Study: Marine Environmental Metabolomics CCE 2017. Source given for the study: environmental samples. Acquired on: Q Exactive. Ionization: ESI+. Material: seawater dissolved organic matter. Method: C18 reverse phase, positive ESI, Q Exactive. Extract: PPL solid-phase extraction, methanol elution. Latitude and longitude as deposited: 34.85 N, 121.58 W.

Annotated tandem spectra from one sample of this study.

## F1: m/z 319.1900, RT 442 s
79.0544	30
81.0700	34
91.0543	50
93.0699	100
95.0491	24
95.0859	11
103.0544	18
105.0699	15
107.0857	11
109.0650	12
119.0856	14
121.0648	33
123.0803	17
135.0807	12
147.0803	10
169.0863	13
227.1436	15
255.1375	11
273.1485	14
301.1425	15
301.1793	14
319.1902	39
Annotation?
The ion is C19H27O4+.
Assigned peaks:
- m/z 319.1902 precursor
- m/z 301.1793 C19H25O3+
- m/z 273.1485 C17H21O3+
- m/z 255.1375 C17H19O2+
- m/z 227.1436 C16H19O+
- m/z 169.0863 C9H13O3+
- m/z 147.0803 C10H11O+
- m/z 135.0807 C9H11O+
- m/z 123.0803 C8H11O+
- m/z 121.0648 C8H9O+
- m/z 119.0856 C9H11+
- m/z 109.0650 C7H9O+
- m/z 107.0857 C8H11+
- m/z 105.0699 C8H9+
- m/z 103.0544 C8H7+
- m/z 95.0859 C7H11+
- m/z 95.0491 C6H7O+
- m/z 93.0699 C7H9+
- m/z 91.0543 C7H7+
- m/z 81.0700 C6H9+
- m/z 79.0544 C6H7+

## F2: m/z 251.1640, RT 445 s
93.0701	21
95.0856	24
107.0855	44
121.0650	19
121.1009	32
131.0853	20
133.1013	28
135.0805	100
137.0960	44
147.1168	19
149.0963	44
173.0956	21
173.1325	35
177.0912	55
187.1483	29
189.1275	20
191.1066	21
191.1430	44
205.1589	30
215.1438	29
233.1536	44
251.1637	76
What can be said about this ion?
Likely formula C15H22O3 ([M+H]+, ion C15H23O3+).
Assigned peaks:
- m/z 251.1637 precursor
- m/z 233.1536 C15H21O2+
- m/z 215.1438 C15H19O+
- m/z 205.1589 C14H21O+
- m/z 191.1430 C13H19O+
- m/z 191.1066 C12H15O2+
- m/z 189.1275 C13H17O+
- m/z 187.1483 C14H19+
- m/z 177.0912 C11H13O2+
- m/z 173.1325 C13H17+
- m/z 173.0956 C12H13O+
- m/z 149.0963 C10H13O+
- m/z 147.1168 C11H15+
- m/z 137.0960 C9H13O+
- m/z 135.0805 C9H11O+
- m/z 131.0853 C10H11+
- m/z 121.0650 C8H9O+
- m/z 107.0855 C8H11+
- m/z 95.0856 C7H11+
- m/z 93.0701 C7H9+

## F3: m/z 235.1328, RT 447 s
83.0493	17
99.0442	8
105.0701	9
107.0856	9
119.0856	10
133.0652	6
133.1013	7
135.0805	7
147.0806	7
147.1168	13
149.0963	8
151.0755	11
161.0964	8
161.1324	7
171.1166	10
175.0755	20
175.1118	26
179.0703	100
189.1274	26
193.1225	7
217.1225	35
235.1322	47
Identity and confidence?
The ion is C14H19O3+.
Assigned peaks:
- m/z 235.1322 precursor
- m/z 217.1225 C14H17O2+
- m/z 193.1225 C12H17O2+
- m/z 189.1274 C13H17O+
- m/z 179.0703 C10H11O3+
- m/z 175.1118 C12H15O+
- m/z 175.0755 C11H11O2+
- m/z 171.1166 C13H15+
- m/z 161.1324 C12H17+
- m/z 161.0964 C11H13O+
- m/z 151.0755 C9H11O2+
- m/z 149.0963 C10H13O+
- m/z 147.1168 C11H15+
- m/z 147.0806 C10H11O+
- m/z 135.0805 C9H11O+
- m/z 133.0652 C9H9O+
- m/z 119.0856 C9H11+
- m/z 107.0856 C8H11+
- m/z 105.0701 C8H9+
- m/z 99.0442 C5H7O2+
- m/z 83.0493 C5H7O+

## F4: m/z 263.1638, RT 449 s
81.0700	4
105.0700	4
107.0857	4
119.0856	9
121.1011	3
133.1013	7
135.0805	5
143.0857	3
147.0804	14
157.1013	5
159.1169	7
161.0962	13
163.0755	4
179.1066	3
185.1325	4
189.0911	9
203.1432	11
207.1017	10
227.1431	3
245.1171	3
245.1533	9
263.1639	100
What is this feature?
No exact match. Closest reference: artemisinin, CC1CCC2C(C)C(=O)OC3OC4(C)CCC1C32OO4 ([M+H-H2O]+ 265.1434), shifted by -1.9793 (+CH2 -O). Ion formula C16H23O3+. Treat the relationship as a lead only.
Assigned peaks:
- m/z 263.1639 precursor
- m/z 245.1533 C16H21O2+
- m/z 227.1431 C16H19O+
- m/z 207.1017 C12H15O3+
- m/z 203.1432 C14H19O+
- m/z 189.0911 C12H13O2+
- m/z 185.1325 C14H17+
- m/z 179.1066 C11H15O2+
- m/z 161.0962 C11H13O+
- m/z 159.1169 C12H15+
- m/z 157.1013 C12H13+
- m/z 147.0804 C10H11O+
- m/z 143.0857 C11H11+
- m/z 135.0805 C9H11O+
- m/z 119.0856 C9H11+
- m/z 107.0857 C8H11+
- m/z 105.0700 C8H9+
- m/z 81.0700 C6H9+

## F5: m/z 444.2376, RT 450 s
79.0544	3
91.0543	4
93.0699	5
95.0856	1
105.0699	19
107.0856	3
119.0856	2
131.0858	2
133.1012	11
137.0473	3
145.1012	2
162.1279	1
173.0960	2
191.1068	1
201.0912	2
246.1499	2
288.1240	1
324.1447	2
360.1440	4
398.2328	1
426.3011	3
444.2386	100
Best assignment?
The ion is C25H34NO6+.
Assigned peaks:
- m/z 444.2386 precursor
- m/z 398.2328 C24H32NO4+
- m/z 360.1440 C19H22NO6+
- m/z 324.1447 C16H22NO6+
- m/z 288.1240 C16H18NO4+
- m/z 246.1499 C15H20NO2+
- m/z 201.0912 C13H13O2+
- m/z 191.1068 C12H15O2+
- m/z 173.0960 C12H13O+
- m/z 162.1279 C11H16N+
- m/z 137.0473 C7H7NO2+•
- m/z 131.0858 C10H11+
- m/z 119.0856 C9H11+
- m/z 107.0856 C8H11+
- m/z 105.0699 C8H9+
- m/z 95.0856 C7H11+
- m/z 93.0699 C7H9+
- m/z 91.0543 C7H7+
- m/z 79.0544 C6H7+

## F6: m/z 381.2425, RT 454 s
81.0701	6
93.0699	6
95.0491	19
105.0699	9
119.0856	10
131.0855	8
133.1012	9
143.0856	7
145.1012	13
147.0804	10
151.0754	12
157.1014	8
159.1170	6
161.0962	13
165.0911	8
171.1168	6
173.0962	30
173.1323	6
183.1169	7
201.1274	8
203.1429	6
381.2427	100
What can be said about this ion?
The ion is C25H33O3+.
Assigned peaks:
- m/z 381.2427 precursor
- m/z 203.1429 C14H19O+
- m/z 201.1274 C14H17O+
- m/z 183.1169 C14H15+
- m/z 173.1323 C13H17+
- m/z 173.0962 C12H13O+
- m/z 171.1168 C13H15+
- m/z 165.0911 C10H13O2+
- m/z 161.0962 C11H13O+
- m/z 159.1170 C12H15+
- m/z 157.1014 C12H13+
- m/z 151.0754 C9H11O2+
- m/z 147.0804 C10H11O+
- m/z 143.0856 C11H11+
- m/z 131.0855 C10H11+
- m/z 119.0856 C9H11+
- m/z 105.0699 C8H9+
- m/z 95.0491 C6H7O+
- m/z 93.0699 C7H9+
- m/z 81.0701 C6H9+

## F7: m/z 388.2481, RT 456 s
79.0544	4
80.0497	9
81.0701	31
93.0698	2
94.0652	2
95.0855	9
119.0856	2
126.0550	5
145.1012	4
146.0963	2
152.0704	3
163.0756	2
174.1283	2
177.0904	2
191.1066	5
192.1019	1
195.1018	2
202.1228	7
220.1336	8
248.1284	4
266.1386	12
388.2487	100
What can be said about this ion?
Tentative composition C23H34NO4+. This ion alone may not settle the call.
Assigned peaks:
- m/z 388.2487 precursor
- m/z 266.1386 C14H20NO4+
- m/z 248.1284 C14H18NO3+
- m/z 220.1336 C13H18NO2+
- m/z 202.1228 C13H16NO+
- m/z 195.1018 C11H15O3+
- m/z 192.1019 C11H14NO2+
- m/z 191.1066 C12H15O2+
- m/z 177.0904 C11H13O2+
- m/z 174.1283 C12H16N+
- m/z 163.0756 C10H11O2+
- m/z 152.0704 C8H10NO2+
- m/z 146.0963 C10H12N+
- m/z 126.0550 C6H8NO2+
- m/z 119.0856 C9H11+
- m/z 95.0855 C7H11+
- m/z 94.0652 C6H8N+
- m/z 93.0698 C7H9+
- m/z 81.0701 C6H9+
- m/z 80.0497 C5H6N+
- m/z 79.0544 C6H7+

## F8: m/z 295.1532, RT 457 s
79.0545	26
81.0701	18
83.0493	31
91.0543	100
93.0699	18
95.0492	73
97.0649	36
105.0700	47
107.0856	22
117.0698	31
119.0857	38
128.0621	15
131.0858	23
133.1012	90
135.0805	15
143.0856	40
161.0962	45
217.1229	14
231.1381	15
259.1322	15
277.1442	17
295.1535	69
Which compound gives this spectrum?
The ion is C16H23O5+.
Assigned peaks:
- m/z 295.1535 precursor
- m/z 277.1442 C16H21O4+
- m/z 259.1322 C16H19O3+
- m/z 231.1381 C15H19O2+
- m/z 217.1229 C14H17O2+
- m/z 161.0962 C11H13O+
- m/z 143.0856 C11H11+
- m/z 135.0805 C9H11O+
- m/z 131.0858 C10H11+
- m/z 128.0621 C10H8+•
- m/z 119.0857 C9H11+
- m/z 117.0698 C9H9+
- m/z 107.0856 C8H11+
- m/z 105.0700 C8H9+
- m/z 97.0649 C6H9O+
- m/z 95.0492 C6H7O+
- m/z 93.0699 C7H9+
- m/z 91.0543 C7H7+
- m/z 83.0493 C5H7O+
- m/z 81.0701 C6H9+
- m/z 79.0545 C6H7+

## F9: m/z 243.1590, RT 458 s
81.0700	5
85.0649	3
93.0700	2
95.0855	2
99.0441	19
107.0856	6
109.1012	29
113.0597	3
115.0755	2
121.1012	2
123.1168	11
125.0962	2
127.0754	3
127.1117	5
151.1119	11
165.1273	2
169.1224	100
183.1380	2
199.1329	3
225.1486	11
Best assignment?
Likely formula C13H22O4 ([M+H]+, ion C13H23O4+).
Assigned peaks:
- m/z 225.1486 C13H21O3+
- m/z 169.1224 C10H17O2+
- m/z 151.1119 C10H15O+
- m/z 127.1117 C8H15O+
- m/z 123.1168 C9H15+
- m/z 109.1012 C8H13+
- m/z 107.0856 C8H11+
- m/z 99.0441 C5H7O2+
- m/z 81.0700 C6H9+

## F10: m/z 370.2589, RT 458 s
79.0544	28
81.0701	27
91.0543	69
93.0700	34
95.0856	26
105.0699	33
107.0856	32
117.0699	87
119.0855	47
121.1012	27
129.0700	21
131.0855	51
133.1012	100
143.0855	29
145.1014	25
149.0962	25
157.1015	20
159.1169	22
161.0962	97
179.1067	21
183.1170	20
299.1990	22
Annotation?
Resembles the [M+NH4]+ spectrum of 7-hydroxy-1,4a-dimethyl-9-oxo-7-propan-2-yl-2,3,4,4b,5,6,10,10a-octahydrophenanthrene-1-carboxylic acid (CC(C)C1(O)C=C2C(=O)CC3C(C)(C(=O)O)CCCC3(C)C2CC1, m/z 352.2482); the precursor differs by +H2O. That gives C20H36NO5+. The scaffold is a hypothesis.
Assigned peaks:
- m/z 183.1170 C14H15+
- m/z 161.0962 C11H13O+
- m/z 159.1169 C12H15+
- m/z 157.1015 C12H13+
- m/z 149.0962 C10H13O+
- m/z 143.0855 C11H11+
- m/z 131.0855 C10H11+
- m/z 129.0700 C10H9+
- m/z 119.0855 C9H11+
- m/z 117.0699 C9H9+
- m/z 107.0856 C8H11+
- m/z 105.0699 C8H9+
- m/z 95.0856 C7H11+
- m/z 93.0700 C7H9+
- m/z 91.0543 C7H7+
- m/z 81.0701 C6H9+
- m/z 79.0544 C6H7+

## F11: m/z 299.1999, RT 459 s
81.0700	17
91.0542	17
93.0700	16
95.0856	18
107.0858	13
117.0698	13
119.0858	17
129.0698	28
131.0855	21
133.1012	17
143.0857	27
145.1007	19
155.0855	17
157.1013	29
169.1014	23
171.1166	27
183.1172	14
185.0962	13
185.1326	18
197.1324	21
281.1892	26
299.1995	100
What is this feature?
The ion is C20H27O2+. Co-elutes with F10, which gives this ion as a fragment: possibly formed in the source.
Assigned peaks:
- m/z 299.1995 precursor
- m/z 281.1892 C20H25O+
- m/z 197.1324 C15H17+
- m/z 185.1326 C14H17+
- m/z 185.0962 C13H13O+
- m/z 183.1172 C14H15+
- m/z 171.1166 C13H15+
- m/z 169.1014 C13H13+
- m/z 157.1013 C12H13+
- m/z 155.0855 C12H11+
- m/z 143.0857 C11H11+
- m/z 131.0855 C10H11+
- m/z 129.0698 C10H9+
- m/z 119.0858 C9H11+
- m/z 117.0698 C9H9+
- m/z 107.0858 C8H11+
- m/z 95.0856 C7H11+
- m/z 93.0700 C7H9+
- m/z 91.0542 C7H7+
- m/z 81.0700 C6H9+

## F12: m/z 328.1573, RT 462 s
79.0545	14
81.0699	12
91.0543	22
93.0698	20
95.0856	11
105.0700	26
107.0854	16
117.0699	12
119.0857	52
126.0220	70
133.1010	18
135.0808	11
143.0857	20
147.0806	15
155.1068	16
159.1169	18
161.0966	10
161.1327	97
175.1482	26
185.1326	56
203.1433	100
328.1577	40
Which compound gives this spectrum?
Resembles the [M+H]+ spectrum of FA 20:4 amide of taurine (m/z 412.2516); the precursor differs by -C6H12. Likely C16H25NO4S, observed as [M+H]+. The formula is firmer than the structure.
Assigned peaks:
- m/z 328.1577 precursor
- m/z 203.1433 C14H19O+
- m/z 185.1326 C14H17+
- m/z 175.1482 C13H19+
- m/z 161.1327 C12H17+
- m/z 161.0966 C11H13O+
- m/z 159.1169 C12H15+
- m/z 143.0857 C11H11+
- m/z 126.0220 C2H8NO3S+
- m/z 119.0857 C9H11+
- m/z 117.0699 C9H9+
- m/z 107.0854 C8H11+
- m/z 105.0700 C8H9+
- m/z 95.0856 C7H11+
- m/z 93.0698 C7H9+
- m/z 91.0543 C7H7+
- m/z 81.0699 C6H9+
- m/z 79.0545 C6H7+
